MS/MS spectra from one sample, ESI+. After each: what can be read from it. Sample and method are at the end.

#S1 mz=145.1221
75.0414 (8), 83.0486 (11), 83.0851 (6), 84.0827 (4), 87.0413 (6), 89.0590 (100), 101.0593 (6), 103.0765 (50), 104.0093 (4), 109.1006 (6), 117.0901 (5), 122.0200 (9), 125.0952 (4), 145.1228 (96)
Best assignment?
Ion C8H17O2+, likely [M+H]+ of C8H16O2; structure open. RT = 209 s.
Peak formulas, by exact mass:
145.1228 C8H17O2+ (precursor)
117.0901 C6H13O2+ (loss of C2H4)
109.1006 C8H13+ (loss of 2 H2O)
101.0593 C5H9O2+ (loss of C3H8)
83.0851 C6H11+ (loss of C2H6O2)
83.0486 C5H7O+ (loss of C3H10O)
Possible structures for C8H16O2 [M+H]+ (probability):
octanoate, CCCCCCCC(=O)O, p=0.23
6-Methylheptanoic acid, CC(C)CCCCC(=O)O, p=0.05
Methyl heptanoate, CCCCCCC(=O)OC, p=0.04
not listed, p=0.68

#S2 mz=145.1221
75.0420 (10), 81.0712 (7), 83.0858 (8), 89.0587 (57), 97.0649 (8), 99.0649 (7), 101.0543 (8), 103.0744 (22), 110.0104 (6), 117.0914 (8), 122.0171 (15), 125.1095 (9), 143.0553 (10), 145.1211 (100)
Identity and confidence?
Ion C8H17O2+, likely [M+H]+ of C8H16O2; structure open. RT = 210 s.
Peak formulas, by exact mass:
145.1211 C8H17O2+ (precursor)
117.0914 C6H13O2+ (loss of C2H4)
103.0744 C5H11O2+ (loss of C3H6)
97.0649 C6H9O+ (loss of C2H8O)
83.0858 C6H11+ (loss of C2H6O2)
Possible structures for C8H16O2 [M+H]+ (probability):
octanoate, CCCCCCCC(=O)O, p=0.36
Hexyl acetate, CCCCCCOC(C)=O, p=0.17
Methyl heptanoate, CCCCCCC(=O)OC, p=0.12
not listed, p=0.35

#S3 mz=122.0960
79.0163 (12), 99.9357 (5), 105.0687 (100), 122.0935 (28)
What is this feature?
The ion is C8H12N+. RT = 219 s.
Peak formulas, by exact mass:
105.0687 C8H9+ (loss of NH3)

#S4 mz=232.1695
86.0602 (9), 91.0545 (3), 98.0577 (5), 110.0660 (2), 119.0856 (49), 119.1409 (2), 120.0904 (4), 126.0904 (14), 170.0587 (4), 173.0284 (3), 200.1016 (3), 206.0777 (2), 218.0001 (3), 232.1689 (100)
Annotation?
Ion C15H22NO+, likely [M+H]+ of C15H21NO; structure open. RT = 222 s.
Peak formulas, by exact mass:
232.1689 C15H22NO+ (precursor)
126.0904 C7H12NO+
119.0856 C9H11+
91.0545 C7H7+
86.0602 C4H8NO+

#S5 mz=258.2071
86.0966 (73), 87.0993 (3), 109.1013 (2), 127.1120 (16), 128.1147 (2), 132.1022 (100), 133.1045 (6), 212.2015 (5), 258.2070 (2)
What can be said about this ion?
Ion C14H28NO3+, likely [M+H]+ of C14H27NO3; structure open. RT = 225 s.
Peak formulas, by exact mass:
258.2070 C14H28NO3+ (precursor)
212.2015 C13H26NO+ (loss of CH2O2)
132.1022 C6H14NO2+
127.1120 C8H15O+
86.0966 C5H12N+
Possible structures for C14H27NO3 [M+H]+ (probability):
Leu-C8:0, CCCCCCCC(=O)NC(CC(C)C)C(=O)O, p=0.14
3-methyl-2-(octanoylamino)pentanoic acid, CCCCCCCC(=O)NC(C(=O)O)C(C)CC (in silico), p=0.06
not listed, p=0.80

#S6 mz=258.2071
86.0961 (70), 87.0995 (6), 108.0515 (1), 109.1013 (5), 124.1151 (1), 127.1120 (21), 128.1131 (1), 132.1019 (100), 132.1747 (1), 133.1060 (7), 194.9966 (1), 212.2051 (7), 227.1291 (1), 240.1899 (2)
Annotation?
Ion C14H28NO3+, likely [M+H]+ of C14H27NO3; structure open. RT = 226 s.
Peak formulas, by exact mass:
132.1019 C6H14NO2+
127.1120 C8H15O+
109.1013 C8H13+
86.0961 C5H12N+
Possible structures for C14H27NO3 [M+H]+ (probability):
Leu-C8:0, CCCCCCCC(=O)NC(CC(C)C)C(=O)O, p=0.14
3-methyl-2-(octanoylamino)pentanoic acid, CCCCCCCC(=O)NC(C(=O)O)C(C)CC (in silico), p=0.06
not listed, p=0.80

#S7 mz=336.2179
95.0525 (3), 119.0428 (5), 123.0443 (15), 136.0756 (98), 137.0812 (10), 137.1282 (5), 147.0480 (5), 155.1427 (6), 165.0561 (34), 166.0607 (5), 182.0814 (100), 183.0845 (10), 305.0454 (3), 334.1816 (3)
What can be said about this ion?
Formula C19H29NO4, ion [M+H]+. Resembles C10:0 N-Acyl Tyrosine (CCCCCCCCCC(=O)NC(Cc1ccc(O)cc1)C(=O)O) but not peak for peak; possibly an isomer. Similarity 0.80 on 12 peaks. RT = 227 s.
Peak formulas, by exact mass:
182.0814 C9H12NO3+
165.0561 C12H7N+•
155.1427 C10H19O+
136.0756 C8H10NO+
123.0443 C7H7O2+

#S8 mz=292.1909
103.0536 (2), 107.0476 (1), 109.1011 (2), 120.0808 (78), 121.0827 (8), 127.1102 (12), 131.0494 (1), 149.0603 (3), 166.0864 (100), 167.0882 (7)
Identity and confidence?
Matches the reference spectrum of Phe-C8:0. Formula C17H25NO3, ion [M+H]+, structure C(CCCCC)CC(=O)NC(Cc1ccccc1)C(=O)O. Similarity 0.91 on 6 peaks. RT = 228 s.
Peak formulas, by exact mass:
166.0864 C9H12NO2+ (piece *NC(Cc1ccccc1)C(=O)O)
131.0494 C9H7O+
109.1011 C8H13+
103.0536 C8H7+

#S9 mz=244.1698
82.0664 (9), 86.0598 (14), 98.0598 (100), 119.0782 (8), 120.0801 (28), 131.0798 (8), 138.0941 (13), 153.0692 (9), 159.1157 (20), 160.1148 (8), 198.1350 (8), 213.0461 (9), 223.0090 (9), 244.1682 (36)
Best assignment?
The ion is C16H22NO+. RT = 230 s.
Peak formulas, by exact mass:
244.1682 C16H22NO+ (precursor)
159.1157 C12H15+ (loss of C4H7NO)
98.0598 C5H8NO+
86.0598 C4H8NO+

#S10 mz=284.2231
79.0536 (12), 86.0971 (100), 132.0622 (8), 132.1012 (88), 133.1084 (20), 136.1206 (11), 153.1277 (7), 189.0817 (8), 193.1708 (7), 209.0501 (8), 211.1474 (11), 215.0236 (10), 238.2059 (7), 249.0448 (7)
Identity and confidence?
Ion C16H30NO3+, likely [M+H]+ of C16H29NO3; structure open. RT = 244 s.
Peak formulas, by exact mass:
153.1277 C10H17O+
132.1012 C6H14NO2+
86.0971 C5H12N+
79.0536 C6H7+

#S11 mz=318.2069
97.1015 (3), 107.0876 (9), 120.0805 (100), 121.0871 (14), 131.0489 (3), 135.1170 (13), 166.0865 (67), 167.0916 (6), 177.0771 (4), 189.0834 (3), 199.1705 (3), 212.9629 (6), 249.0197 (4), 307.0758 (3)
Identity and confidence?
The ion is C19H28NO3+. Likely class: Carboxylic acids and derivatives. RT = 248 s.
Peak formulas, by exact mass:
166.0865 C9H12NO2+
135.1170 C10H15+

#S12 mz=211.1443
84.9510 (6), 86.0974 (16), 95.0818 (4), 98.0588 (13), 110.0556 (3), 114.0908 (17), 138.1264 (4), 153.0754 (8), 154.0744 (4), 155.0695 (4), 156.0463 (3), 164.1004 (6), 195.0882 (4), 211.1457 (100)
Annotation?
Unassigned. RT = 350 s

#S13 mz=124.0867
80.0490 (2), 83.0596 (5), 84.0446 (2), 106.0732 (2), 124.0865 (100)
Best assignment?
The ion is C6H10N3+. RT = 471 s.
Peak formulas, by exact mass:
124.0865 C6H10N3+ (precursor)
83.0596 C4H7N2+ (loss of C2H3N)
80.0490 C5H6N+ (loss of CH4N2)

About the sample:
Acquired on: maXis
Run type: blank
Method: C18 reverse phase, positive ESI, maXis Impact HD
Title: HMP cultures full set
Accession: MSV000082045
